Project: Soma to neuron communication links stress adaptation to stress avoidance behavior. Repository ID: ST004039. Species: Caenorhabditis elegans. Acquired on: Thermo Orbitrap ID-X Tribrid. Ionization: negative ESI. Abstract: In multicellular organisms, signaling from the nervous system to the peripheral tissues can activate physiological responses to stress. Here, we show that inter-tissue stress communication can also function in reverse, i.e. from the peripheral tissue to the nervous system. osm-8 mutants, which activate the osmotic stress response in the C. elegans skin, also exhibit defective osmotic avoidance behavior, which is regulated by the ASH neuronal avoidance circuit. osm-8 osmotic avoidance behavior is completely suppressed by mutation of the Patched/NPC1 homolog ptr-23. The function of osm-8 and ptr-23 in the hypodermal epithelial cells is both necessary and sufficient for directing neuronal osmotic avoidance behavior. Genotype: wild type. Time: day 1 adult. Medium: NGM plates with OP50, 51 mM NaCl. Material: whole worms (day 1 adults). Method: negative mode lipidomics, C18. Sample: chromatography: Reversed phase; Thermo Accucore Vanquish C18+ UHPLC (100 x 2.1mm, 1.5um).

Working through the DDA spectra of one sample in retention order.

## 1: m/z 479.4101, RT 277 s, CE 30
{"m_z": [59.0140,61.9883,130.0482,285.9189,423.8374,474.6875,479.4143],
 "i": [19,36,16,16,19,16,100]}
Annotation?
Not annotated.

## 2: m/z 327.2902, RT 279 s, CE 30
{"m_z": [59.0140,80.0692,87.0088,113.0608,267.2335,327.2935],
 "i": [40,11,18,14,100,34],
 "ann": ["C2H3O2-","","C3H3O3-","C6H9O2-","C17H31O2- loss of C3H8O","C20H39O3- (precursor)"]}
What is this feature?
The ion is C20H39O3-. (p = 0.94)

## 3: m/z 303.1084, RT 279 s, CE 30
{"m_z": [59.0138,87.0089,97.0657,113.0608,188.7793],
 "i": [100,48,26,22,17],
 "ann": ["C2H3O2-","C3H3O3-","C6H9O-","C6H9O2-",""]}
What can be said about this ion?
The ion is C13H19O8-. (p = 0.93)

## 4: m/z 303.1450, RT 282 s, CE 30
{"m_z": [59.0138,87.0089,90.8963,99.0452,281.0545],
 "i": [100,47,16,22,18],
 "ann": ["C2H3O2-","C3H3O3-","","C5H7O2-",""]}
What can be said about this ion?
The ion is C14H23O7-. (p = 0.98)

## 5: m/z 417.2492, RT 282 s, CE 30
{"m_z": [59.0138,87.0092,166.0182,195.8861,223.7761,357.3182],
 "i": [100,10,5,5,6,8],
 "ann": ["C2H3O2-","C3H3O3-","","","",""]}
What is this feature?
The ion is C21H37O8-. (p = 0.99)

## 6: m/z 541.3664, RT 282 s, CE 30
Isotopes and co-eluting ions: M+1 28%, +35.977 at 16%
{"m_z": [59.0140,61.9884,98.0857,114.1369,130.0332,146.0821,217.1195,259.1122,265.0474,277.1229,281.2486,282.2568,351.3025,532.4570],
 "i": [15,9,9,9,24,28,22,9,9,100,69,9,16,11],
 "ann": ["C2H3O2-","","","","C5H8NOS-","C6H12NO3-","C9H17N2O4-","","","","C18H33O2-","","C21H39N2O2-",""]}
What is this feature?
Ion C29H53N2O5S-, likely [M-H]- of C29H54N2O5S; structure open. (p = 0.92)

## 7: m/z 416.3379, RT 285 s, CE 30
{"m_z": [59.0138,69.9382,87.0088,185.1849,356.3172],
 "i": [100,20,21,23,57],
 "ann": ["C2H3O2-","","C3H3O3-","","C21H42NO3- loss of C2H4O2"]}
Annotation?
The ion is C23H46NO5-. (p = 0.90)

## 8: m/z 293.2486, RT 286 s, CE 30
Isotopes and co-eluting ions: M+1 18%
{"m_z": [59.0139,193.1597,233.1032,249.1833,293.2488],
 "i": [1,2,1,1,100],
 "ann": ["C2H3O2-","C13H21O-","","","C19H33O2- (precursor)"]}
What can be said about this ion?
The ion is C19H33O2-. (p = 0.97)

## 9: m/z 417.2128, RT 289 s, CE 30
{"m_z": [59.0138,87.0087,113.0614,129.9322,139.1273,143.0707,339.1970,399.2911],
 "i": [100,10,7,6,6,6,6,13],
 "ann": ["C2H3O2-","C3H3O3-","C6H9O2-","","","C7H11O3-","",""]}
Which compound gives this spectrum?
The ion is C20H33O9-. (p = 0.97)

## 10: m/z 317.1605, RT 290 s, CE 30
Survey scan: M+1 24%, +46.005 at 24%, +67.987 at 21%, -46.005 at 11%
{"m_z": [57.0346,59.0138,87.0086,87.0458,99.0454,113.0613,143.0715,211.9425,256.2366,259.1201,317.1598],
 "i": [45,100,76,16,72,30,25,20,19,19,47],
 "ann": ["C3H5O-","C2H3O2-","C3H3O3-","C4H7O2-","C5H7O2-","C6H9O2-","C7H11O3-","","","","C15H25O7- (precursor)"]}
Best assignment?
The ion is C15H25O7-. (p = 0.92)

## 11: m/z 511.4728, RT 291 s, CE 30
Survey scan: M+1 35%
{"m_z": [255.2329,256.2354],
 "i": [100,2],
 "ann": ["C16H31O2-",""]}
Annotation?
The ion is C32H63O4-. (p = 0.99)

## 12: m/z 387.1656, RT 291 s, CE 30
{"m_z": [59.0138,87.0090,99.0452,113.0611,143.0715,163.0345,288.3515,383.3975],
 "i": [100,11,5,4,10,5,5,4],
 "ann": ["C2H3O2-","C3H3O3-","C5H7O2-","C6H9O2-","C7H11O3-","","",""]}
Identity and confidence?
The ion is C18H27O9-. (p = 0.99)

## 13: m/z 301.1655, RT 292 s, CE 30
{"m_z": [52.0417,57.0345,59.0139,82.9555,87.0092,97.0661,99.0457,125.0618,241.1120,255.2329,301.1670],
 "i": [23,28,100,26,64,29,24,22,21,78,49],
 "ann": ["","C3H5O-","C2H3O2-","","C3H3O3-","C6H9O-","C5H7O2-","","","","C15H25O6- (precursor)"]}
Annotation?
The ion is C15H25O6-. (p = 0.98)

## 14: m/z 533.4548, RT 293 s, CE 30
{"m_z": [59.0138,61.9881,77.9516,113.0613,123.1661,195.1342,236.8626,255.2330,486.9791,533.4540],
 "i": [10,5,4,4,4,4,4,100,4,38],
 "ann": ["C2H3O2-","","","C6H9O2-","","","","C16H31O2-","","C32H62NaO4- (precursor)"]}
Annotation?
The ion is C32H62NaO4-. This ion alone may not settle the call. (p = 0.97)

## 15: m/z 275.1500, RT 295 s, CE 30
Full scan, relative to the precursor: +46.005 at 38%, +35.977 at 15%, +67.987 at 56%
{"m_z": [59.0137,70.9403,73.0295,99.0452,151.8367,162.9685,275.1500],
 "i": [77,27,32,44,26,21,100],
 "ann": ["C2H3O2-","","C3H5O2-","C5H7O2-","","","C13H23O6- (precursor)"]}
Annotation?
The ion is C13H23O6-. (p = 0.98)

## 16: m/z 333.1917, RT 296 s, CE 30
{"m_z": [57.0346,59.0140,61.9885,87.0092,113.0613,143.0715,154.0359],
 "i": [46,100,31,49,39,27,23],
 "ann": ["C3H5O-","C2H3O2-","","C3H3O3-","C6H9O2-","C7H11O3-",""]}
Identity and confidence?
The ion is C16H29O7-. This ion alone may not settle the call. (p = 0.95)

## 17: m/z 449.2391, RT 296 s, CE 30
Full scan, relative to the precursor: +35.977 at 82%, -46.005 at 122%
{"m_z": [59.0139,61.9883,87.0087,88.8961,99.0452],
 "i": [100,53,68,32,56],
 "ann": ["C2H3O2-","","C3H3O3-","","C5H7O2-"]}
Annotation?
The ion is C21H37O10-. This ion alone may not settle the call. (p = 0.94)

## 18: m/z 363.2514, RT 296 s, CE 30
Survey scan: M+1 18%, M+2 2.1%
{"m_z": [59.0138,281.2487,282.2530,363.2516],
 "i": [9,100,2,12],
 "ann": ["C2H3O2-","C18H33O2- loss of C2H3NaO2","","C20H36NaO4- (precursor)"]}
Best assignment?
The ion is C20H36NaO4-. This ion alone may not settle the call. (p = 0.95)

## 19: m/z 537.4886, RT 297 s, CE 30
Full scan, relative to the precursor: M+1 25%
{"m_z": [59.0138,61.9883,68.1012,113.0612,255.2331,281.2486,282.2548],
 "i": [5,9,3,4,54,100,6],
 "ann": ["C2H3O2-","","","","C16H31O2-","C18H33O2-",""]}
Best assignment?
The ion is C34H65O4-. Class: Fatty Acyls. (p = 0.99)

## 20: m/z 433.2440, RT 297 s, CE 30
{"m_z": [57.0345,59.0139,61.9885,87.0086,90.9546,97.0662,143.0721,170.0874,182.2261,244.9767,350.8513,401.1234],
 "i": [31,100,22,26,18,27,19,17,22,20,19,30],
 "ann": ["C3H5O-","C2H3O2-","","C3H3O3-","","C6H9O-","C7H11O3-","","","","",""]}
What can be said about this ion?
The ion is C21H37O9-. This ion alone may not settle the call. (p = 0.91)

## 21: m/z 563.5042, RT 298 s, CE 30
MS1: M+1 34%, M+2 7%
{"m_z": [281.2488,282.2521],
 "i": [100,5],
 "ann": ["C18H33O2-",""]}
What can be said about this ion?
The ion is C36H67O4-. Class: Fatty Acyls. (p = 0.99)

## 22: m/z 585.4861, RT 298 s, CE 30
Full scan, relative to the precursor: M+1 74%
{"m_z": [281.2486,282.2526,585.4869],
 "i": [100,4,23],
 "ann": ["C18H33O2-","","C36H66NaO4- (precursor)"]}
Which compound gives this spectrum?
The ion is C36H66NaO4-. This ion alone may not settle the call. (p = 0.92)
